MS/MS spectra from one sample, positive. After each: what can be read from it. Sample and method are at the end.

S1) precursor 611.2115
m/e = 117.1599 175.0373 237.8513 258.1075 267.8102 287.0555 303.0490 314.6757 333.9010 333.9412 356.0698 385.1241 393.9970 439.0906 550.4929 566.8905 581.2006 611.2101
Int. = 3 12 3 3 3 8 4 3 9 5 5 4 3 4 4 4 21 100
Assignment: Unassigned. Retention 4.2 min.

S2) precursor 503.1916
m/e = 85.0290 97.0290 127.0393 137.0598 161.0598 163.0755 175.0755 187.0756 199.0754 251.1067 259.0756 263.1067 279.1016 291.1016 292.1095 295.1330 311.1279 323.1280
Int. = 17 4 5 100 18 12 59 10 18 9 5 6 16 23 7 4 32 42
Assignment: Ion formula C26H31O10+; adduct and structure open. Retention 4.7 min.
Peaks:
323.1280: C20H19O4+
311.1279: C19H19O4+
295.1330: C19H19O3+
291.1016: C19H15O3+
279.1016: C18H15O3+
263.1067: C18H15O2+
259.0756: C18H11O2+
251.1067: C17H15O2+
199.0754: C13H11O2+
187.0756: C12H11O2+
175.0755: C11H11O2+
163.0755: C10H11O2+
161.0598: C10H9O2+
137.0598: C8H9O2+
127.0393: C6H7O3+
97.0290: C5H5O2+
85.0290: C4H5O2+

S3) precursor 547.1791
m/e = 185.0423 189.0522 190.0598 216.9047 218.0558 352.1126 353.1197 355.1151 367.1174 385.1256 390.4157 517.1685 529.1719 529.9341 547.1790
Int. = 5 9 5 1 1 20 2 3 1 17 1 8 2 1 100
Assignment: C25H32NaO12+; most likely C25H32O12 as [M+Na]+. No structure assigned. Retention 4.3 min.
Chance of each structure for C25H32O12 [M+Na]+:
COc1cc(C(=O)C(CO)Oc2ccc(CCCO)cc2OC2OC(CO)C(O)C(O)C2O)ccc1O (in silico) (0.17)
other (0.83)
Peaks:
547.1790: C25H32NaO12+ precursor
517.1685: C24H30NaO11+ (loss of CH2O)
385.1256: C19H22NaO7+
355.1151: C18H20NaO6+
352.1126: C15H21NaO8+•
190.0598: C9H11NaO3+•
189.0522: C9H10NaO3+
185.0423: C6H10NaO5+

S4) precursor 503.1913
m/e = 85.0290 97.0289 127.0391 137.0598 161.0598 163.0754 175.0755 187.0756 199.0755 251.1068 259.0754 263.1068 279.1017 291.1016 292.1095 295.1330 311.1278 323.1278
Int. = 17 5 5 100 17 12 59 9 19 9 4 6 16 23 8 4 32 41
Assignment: Ion formula C26H31O10+; adduct and structure open. Retention 4.7 min.
Peaks:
323.1278: C20H19O4+
311.1278: C19H19O4+
295.1330: C19H19O3+
291.1016: C19H15O3+
279.1017: C18H15O3+
263.1068: C18H15O2+
259.0754: C18H11O2+
251.1068: C17H15O2+
199.0755: C13H11O2+
187.0756: C12H11O2+
175.0755: C11H11O2+
163.0754: C10H11O2+
161.0598: C10H9O2+
137.0598: C8H9O2+
127.0391: C6H7O3+
97.0289: C5H5O2+
85.0290: C4H5O2+

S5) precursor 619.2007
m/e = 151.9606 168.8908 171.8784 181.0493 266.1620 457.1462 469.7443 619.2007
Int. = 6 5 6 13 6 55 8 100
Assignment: Ion formula C28H36NaO14+; adduct and structure open. Retention 4.3 min.
Chance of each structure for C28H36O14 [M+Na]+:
COc1cc(C(=O)C2COC(c3cc(OC)c(OC4OC(CO)C(O)C(O)C4O)c(OC)c3)C2CO)cc(OC)c1O (0.14)
other (0.86)
Peaks:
619.2007: C28H36NaO14+ precursor
457.1462: C22H26NaO9+
181.0493: C9H9O4+

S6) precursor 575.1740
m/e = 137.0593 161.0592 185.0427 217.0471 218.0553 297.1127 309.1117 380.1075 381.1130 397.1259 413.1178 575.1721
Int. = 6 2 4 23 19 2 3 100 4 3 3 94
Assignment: C26H32NaO13+; most likely C26H32O13 as [M+Na]+. No structure assigned. Retention 4.3 min.
Peaks:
575.1721: C26H32NaO13+ precursor
380.1075: C16H21NaO9+•
218.0553: C10H11NaO4+•
217.0471: C10H10NaO4+
137.0593: C8H9O2+

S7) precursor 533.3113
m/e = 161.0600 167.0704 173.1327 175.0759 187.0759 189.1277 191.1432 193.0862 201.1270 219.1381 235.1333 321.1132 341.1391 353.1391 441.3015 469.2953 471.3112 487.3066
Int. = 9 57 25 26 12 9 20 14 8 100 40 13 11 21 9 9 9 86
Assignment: Ion formula C30H45O8+; adduct and structure open. Retention 4.6 min.
Peaks:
487.3066: C29H43O6+ (loss of CH2O2)
471.3112: C29H43O5+ (loss of CH2O3)
469.2953: C29H41O5+ (loss of CH2O2 + H2O)
441.3015: C28H41O4+ (loss of C2H4O4)
235.1333: C14H19O3+
219.1381: C14H19O2+
201.1270: C14H17O+
193.0862: C11H13O3+
191.1432: C13H19O+
189.1277: C13H17O+
187.0759: C12H11O2+
175.0759: C11H11O2+
173.1327: C13H17+
167.0704: C9H11O3+
161.0600: C10H9O2+

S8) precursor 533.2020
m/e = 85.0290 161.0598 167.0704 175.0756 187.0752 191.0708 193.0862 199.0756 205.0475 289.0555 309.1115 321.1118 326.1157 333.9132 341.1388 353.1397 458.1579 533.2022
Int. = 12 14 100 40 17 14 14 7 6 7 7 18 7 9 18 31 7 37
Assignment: Ion formula C27H33O11+; adduct and structure open. Class: 2-arylbenzofuran flavonoids. Retention 4.4 min.
Peaks:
533.2022: C27H33O11+ precursor
353.1397: C21H21O5+
341.1388: C20H21O5+
321.1118: C20H17O4+
309.1115: C19H17O4+
289.0555: C11H13O9+
199.0756: C13H11O2+
193.0862: C11H13O3+
191.0708: C11H11O3+
187.0752: C12H11O2+
175.0756: C11H11O2+
167.0704: C9H11O3+
161.0598: C10H9O2+
85.0290: C4H5O2+

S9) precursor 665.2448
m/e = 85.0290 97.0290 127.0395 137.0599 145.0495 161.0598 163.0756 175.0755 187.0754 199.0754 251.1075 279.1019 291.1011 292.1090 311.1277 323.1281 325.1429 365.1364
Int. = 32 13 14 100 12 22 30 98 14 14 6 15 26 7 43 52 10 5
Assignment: Ion formula C32H41O15+; adduct and structure open. Class: 2-arylbenzofuran flavonoids. Retention 4.4 min.
Peaks:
325.1429: C20H21O4+
323.1281: C20H19O4+
311.1277: C19H19O4+
291.1011: C19H15O3+
279.1019: C18H15O3+
251.1075: C17H15O2+
199.0754: C13H11O2+
187.0754: C12H11O2+
175.0755: C11H11O2+
163.0756: C10H11O2+
161.0598: C10H9O2+
145.0495: C6H9O4+
137.0599: C8H9O2+
127.0395: C6H7O3+
97.0290: C5H5O2+
85.0290: C4H5O2+

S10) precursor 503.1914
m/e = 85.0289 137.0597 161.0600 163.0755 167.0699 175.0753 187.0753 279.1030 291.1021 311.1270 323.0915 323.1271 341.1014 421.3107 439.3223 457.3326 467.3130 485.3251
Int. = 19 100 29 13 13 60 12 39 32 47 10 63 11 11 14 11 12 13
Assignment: Ion formula C26H31O10+; adduct and structure open. Retention 4.8 min.
Peaks:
341.1014: C19H17O6+
323.1271: C20H19O4+
323.0915: C19H15O5+
291.1021: C19H15O3+
187.0753: C12H11O2+
175.0753: C11H11O2+
167.0699: C9H11O3+
163.0755: C10H11O2+
161.0600: C10H9O2+
137.0597: C8H9O2+
85.0289: C4H5O2+

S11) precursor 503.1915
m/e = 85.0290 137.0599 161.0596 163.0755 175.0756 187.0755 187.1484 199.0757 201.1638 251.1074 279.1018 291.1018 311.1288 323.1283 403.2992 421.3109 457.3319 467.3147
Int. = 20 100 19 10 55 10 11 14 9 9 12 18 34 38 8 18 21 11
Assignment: Ion formula C26H31O10+; adduct and structure open. Retention 4.8 min.
Peaks:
323.1283: C20H19O4+
311.1288: C19H19O4+
291.1018: C19H15O3+
279.1018: C18H15O3+
251.1074: C17H15O2+
201.1638: C15H21+
199.0757: C13H11O2+
187.1484: C14H19+
187.0755: C12H11O2+
175.0756: C11H11O2+
163.0755: C10H11O2+
161.0596: C10H9O2+
137.0599: C8H9O2+
85.0290: C4H5O2+

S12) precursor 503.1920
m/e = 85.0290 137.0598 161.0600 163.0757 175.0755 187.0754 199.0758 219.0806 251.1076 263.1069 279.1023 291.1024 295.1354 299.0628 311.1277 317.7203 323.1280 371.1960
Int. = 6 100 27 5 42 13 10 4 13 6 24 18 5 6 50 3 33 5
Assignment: Ion formula C26H31O10+; adduct and structure open. Retention 4.4 min.
Peaks:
323.1280: C20H19O4+
311.1277: C19H19O4+
291.1024: C19H15O3+
279.1023: C18H15O3+
263.1069: C18H15O2+
251.1076: C17H15O2+
199.0758: C13H11O2+
187.0754: C12H11O2+
175.0755: C11H11O2+
163.0757: C10H11O2+
161.0600: C10H9O2+
137.0598: C8H9O2+
85.0290: C4H5O2+

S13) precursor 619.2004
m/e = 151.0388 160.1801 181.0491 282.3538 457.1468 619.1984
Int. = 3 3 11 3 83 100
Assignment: Ion formula C28H36NaO14+; adduct and structure open. Retention 4.3 min.
Chance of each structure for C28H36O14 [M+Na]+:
COc1cc(C(=O)C2COC(c3cc(OC)c(OC4OC(CO)C(O)C(O)C4O)c(OC)c3)C2CO)cc(OC)c1O (0.26)
other (0.74)
Peaks:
619.1984: C28H36NaO14+ precursor
457.1468: C22H26NaO9+
181.0491: C9H9O4+

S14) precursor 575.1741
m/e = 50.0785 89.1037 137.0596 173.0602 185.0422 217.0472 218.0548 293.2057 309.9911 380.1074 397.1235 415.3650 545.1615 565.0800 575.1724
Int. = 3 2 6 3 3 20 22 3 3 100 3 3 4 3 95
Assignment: C26H32NaO13+; most likely C26H32O13 as [M+Na]+. No structure assigned. Retention 4.3 min.
Peaks:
575.1724: C26H32NaO13+ precursor
380.1074: C16H21NaO9+•
218.0548: C10H11NaO4+•
217.0472: C10H10NaO4+
137.0596: C8H9O2+

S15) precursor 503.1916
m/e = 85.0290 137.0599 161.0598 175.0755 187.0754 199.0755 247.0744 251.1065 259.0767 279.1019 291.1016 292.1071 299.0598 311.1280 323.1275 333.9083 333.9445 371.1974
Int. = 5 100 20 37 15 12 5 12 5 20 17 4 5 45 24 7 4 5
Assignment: Ion formula C26H31O10+; adduct and structure open. Retention 4.4 min.
Peaks:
323.1275: C20H19O4+
311.1280: C19H19O4+
291.1016: C19H15O3+
279.1019: C18H15O3+
251.1065: C17H15O2+
199.0755: C13H11O2+
187.0754: C12H11O2+
175.0755: C11H11O2+
161.0598: C10H9O2+
137.0599: C8H9O2+
85.0290: C4H5O2+

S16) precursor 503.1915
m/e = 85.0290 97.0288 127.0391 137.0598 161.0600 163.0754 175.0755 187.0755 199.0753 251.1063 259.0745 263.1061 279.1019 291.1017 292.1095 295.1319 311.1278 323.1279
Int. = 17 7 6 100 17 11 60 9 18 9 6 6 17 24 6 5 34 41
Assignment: Ion formula C26H31O10+; adduct and structure open. Retention 4.7 min.
Peaks:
323.1279: C20H19O4+
311.1278: C19H19O4+
291.1017: C19H15O3+
279.1019: C18H15O3+
263.1061: C18H15O2+
251.1063: C17H15O2+
199.0753: C13H11O2+
187.0755: C12H11O2+
175.0755: C11H11O2+
163.0754: C10H11O2+
161.0600: C10H9O2+
137.0598: C8H9O2+
127.0391: C6H7O3+
97.0288: C5H5O2+
85.0290: C4H5O2+

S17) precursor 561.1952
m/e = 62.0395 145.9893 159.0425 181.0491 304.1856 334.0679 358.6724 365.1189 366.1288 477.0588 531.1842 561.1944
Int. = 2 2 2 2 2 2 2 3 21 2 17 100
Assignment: C26H34NaO12+; most likely C26H34O12 as [M+Na]+. No structure assigned. Retention 4.5 min.
Chance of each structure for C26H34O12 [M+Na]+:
COc1cc(C(=O)C(CO)Oc2ccc(CCCOC3OC(CO)C(O)C(O)C3O)cc2OC)ccc1O (in silico) (0.14)
other (0.86)
Peaks:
561.1944: C26H34NaO12+ precursor
531.1842: C25H32NaO11+ (loss of CH2O)
366.1288: C16H23NaO8+•
181.0491: C9H9O4+
159.0425: C8H8NaO2+

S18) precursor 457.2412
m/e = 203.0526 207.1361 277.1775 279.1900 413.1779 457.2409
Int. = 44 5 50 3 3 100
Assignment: C21H38NaO9+; most likely C21H38O9 as [M+Na]+. No structure assigned. Retention 4.2 min.
Peaks:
457.2409: C21H38NaO9+ precursor
413.1779: C18H30NaO9+ (loss of C3H8)
277.1775: C15H26NaO3+
207.1361: C11H20NaO2+
203.0526: C6H12NaO6+

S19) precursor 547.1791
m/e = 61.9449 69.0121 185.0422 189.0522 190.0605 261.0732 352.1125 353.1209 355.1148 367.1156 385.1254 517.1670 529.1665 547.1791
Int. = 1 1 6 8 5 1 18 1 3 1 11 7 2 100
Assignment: C25H32NaO12+; most likely C25H32O12 as [M+Na]+. No structure assigned. Retention 4.3 min.
Chance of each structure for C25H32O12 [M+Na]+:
COc1cc(C(=O)C(CO)Oc2ccc(CCCO)cc2OC2OC(CO)C(O)C(O)C2O)ccc1O (in silico) (0.17)
other (0.83)
Peaks:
547.1791: C25H32NaO12+ precursor
517.1670: C24H30NaO11+ (loss of CH2O)
385.1254: C19H22NaO7+
367.1156: C19H20NaO6+
355.1148: C18H20NaO6+
353.1209: C15H22NaO8+
352.1125: C15H21NaO8+•
190.0605: C9H11NaO3+•
189.0522: C9H10NaO3+
185.0422: C6H10NaO5+

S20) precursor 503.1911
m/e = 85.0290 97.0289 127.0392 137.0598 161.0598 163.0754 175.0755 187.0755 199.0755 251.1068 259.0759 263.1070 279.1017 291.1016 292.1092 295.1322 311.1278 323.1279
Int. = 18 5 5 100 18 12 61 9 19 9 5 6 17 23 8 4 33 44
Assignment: Ion formula C26H31O10+; adduct and structure open. Retention 4.7 min.
Peaks:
323.1279: C20H19O4+
311.1278: C19H19O4+
291.1016: C19H15O3+
279.1017: C18H15O3+
263.1070: C18H15O2+
259.0759: C18H11O2+
251.1068: C17H15O2+
199.0755: C13H11O2+
187.0755: C12H11O2+
175.0755: C11H11O2+
163.0754: C10H11O2+
161.0598: C10H9O2+
137.0598: C8H9O2+
127.0392: C6H7O3+
97.0289: C5H5O2+
85.0290: C4H5O2+

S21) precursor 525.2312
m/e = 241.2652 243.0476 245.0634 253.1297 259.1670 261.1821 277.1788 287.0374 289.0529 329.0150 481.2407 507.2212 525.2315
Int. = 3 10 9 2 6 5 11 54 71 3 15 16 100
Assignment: C24H38NaO11+; most likely C24H38O11 as [M+Na]+. No structure assigned. Retention 4.9 min.
Peaks:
525.2315: C24H38NaO11+ precursor
507.2212: C24H36NaO10+ (loss of H2O)
481.2407: C23H38NaO9+ (loss of CO2)
289.0529: C9H14NaO9+
287.0374: C9H12NaO9+
261.1821: C15H26NaO2+
259.1670: C15H24NaO2+
245.0634: C8H14NaO7+
243.0476: C8H12NaO7+

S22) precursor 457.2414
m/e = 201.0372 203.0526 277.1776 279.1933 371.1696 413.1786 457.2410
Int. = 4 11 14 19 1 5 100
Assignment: C21H38NaO9+; most likely C21H38O9 as [M+Na]+. No structure assigned. Retention 4.4 min.
Peaks:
457.2410: C21H38NaO9+ precursor
413.1786: C18H30NaO9+ (loss of C3H8)
279.1933: C15H28NaO3+
277.1776: C15H26NaO3+
203.0526: C6H12NaO6+
201.0372: C6H10NaO6+

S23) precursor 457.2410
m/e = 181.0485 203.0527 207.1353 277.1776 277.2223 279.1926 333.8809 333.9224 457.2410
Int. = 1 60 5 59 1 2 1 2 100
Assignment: C21H38NaO9+; most likely C21H38O9 as [M+Na]+. No structure assigned. Class: Prenol lipids. Retention 4.2 min.
Peaks:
457.2410: C21H38NaO9+ precursor
279.1926: C15H28NaO3+
277.1776: C15H26NaO3+
207.1353: C11H20NaO2+
203.0527: C6H12NaO6+

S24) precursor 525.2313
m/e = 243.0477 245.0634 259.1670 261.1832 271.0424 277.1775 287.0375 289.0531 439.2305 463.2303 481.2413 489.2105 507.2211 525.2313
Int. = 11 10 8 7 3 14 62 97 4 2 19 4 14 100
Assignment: C24H38NaO11+; most likely C24H38O11 as [M+Na]+. No structure assigned. Retention 4.9 min.
Peaks:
525.2313: C24H38NaO11+ precursor
507.2211: C24H36NaO10+ (loss of H2O)
481.2413: C23H38NaO9+ (loss of CO2)
439.2305: C21H36NaO8+ (loss of C3H2O3)
289.0531: C9H14NaO9+
287.0375: C9H12NaO9+
277.1775: C15H26NaO3+
261.1832: C15H26NaO2+
259.1670: C15H24NaO2+
245.0634: C8H14NaO7+
243.0477: C8H12NaO7+

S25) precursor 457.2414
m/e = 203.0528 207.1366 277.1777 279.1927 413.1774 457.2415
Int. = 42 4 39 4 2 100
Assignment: C21H38NaO9+; most likely C21H38O9 as [M+Na]+. No structure assigned. Class: Prenol lipids. Retention 4.4 min.
Peaks:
457.2415: C21H38NaO9+ precursor
413.1774: C18H30NaO9+ (loss of C3H8)
279.1927: C15H28NaO3+
277.1777: C15H26NaO3+
207.1366: C11H20NaO2+
203.0528: C6H12NaO6+

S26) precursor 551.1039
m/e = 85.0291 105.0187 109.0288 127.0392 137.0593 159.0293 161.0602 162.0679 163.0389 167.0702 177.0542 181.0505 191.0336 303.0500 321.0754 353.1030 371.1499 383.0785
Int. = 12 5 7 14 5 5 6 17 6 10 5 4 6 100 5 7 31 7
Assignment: [M+H]+ of C24H22O15. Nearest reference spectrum Quercetin 3-O-malonylglucoside, O=C(O)CC(=O)OCC1OC(Oc2c(-c3ccc(O)c(O)c3)oc3cc(O)cc(O)c3c2=O)C(O)C(O)C1O; the fit is partial, so an isomer is as likely. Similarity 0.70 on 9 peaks. Retention 4.8 min.
Peaks:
303.0500: C15H11O7+
159.0293: C6H7O5+
127.0392: C6H7O3+
109.0288: C6H5O2+
105.0187: C3H5O4+
85.0291: C4H5O2+

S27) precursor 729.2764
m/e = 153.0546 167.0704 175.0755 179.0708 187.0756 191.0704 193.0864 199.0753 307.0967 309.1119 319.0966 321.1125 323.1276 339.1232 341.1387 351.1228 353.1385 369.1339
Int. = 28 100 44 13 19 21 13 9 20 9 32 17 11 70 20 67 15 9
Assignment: Ion formula C37H45O15+; adduct and structure open. Retention 4.9 min.
Peaks:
369.1339: C21H21O6+
353.1385: C21H21O5+
351.1228: C21H19O5+
341.1387: C20H21O5+
339.1232: C20H19O5+
323.1276: C20H19O4+
321.1125: C20H17O4+
319.0966: C20H15O4+
309.1119: C19H17O4+
307.0967: C19H15O4+
199.0753: C13H11O2+
193.0864: C11H13O3+
191.0704: C11H11O3+
187.0756: C12H11O2+
179.0708: C10H11O3+
175.0755: C11H11O2+
167.0704: C9H11O3+
153.0546: C8H9O3+

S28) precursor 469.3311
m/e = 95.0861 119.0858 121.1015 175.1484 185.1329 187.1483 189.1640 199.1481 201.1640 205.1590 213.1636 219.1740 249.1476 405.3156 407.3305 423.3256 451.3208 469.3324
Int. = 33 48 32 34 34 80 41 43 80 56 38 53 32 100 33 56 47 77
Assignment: Level 3: related to the [M+H]+ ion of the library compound, C=C(C)C1CCC2(C(=O)O)CCC3(C)C(CCC4C5(C)CCC(=O)C(C)(C)C5C(O)CC43C)C12, with -H2 (-2.0157 Da). So [M+H]+ of C30H44O4. Treat the relationship as a lead only. Retention 4.7 min.
Peaks:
469.3324: C30H45O4+ precursor
451.3208: C30H43O3+ (loss of H2O)
407.3305: C29H43O+ (loss of CH2O3)
405.3156: C29H41O+ (loss of CH2O2 + H2O)
219.1740: C15H23O+
213.1636: C16H21+
205.1590: C14H21O+
201.1640: C15H21+
199.1481: C15H19+
189.1640: C14H21+
187.1483: C14H19+
185.1329: C14H17+
175.1484: C13H19+
121.1015: C9H13+
119.0858: C9H11+
95.0861: C7H11+

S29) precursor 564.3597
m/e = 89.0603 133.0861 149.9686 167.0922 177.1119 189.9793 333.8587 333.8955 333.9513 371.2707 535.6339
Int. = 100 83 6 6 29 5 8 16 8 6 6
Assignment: C24H50O13, seen as [M+NH4]+; assigned to dodecaethylene glycol, OCCOCCOCCOCCOCCOCCOCCOCCOCCOCCOCCOCCO. Class: Organooxygen compounds. Retention 4.2 min.
Chance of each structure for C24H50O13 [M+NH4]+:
dodecaethylene glycol, OCCOCCOCCOCCOCCOCCOCCOCCOCCOCCOCCOCCO (0.93)
other (0.07)
Peaks:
177.1119: C8H17O4+
167.0922: C6H15O5+
133.0861: C6H13O3+
89.0603: C4H9O2+

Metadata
Organism: Monarda punctata
Mass spectrometer: Orbitrap Fusion
Setting: botanical garden, adult live plants
Material: stem
Title: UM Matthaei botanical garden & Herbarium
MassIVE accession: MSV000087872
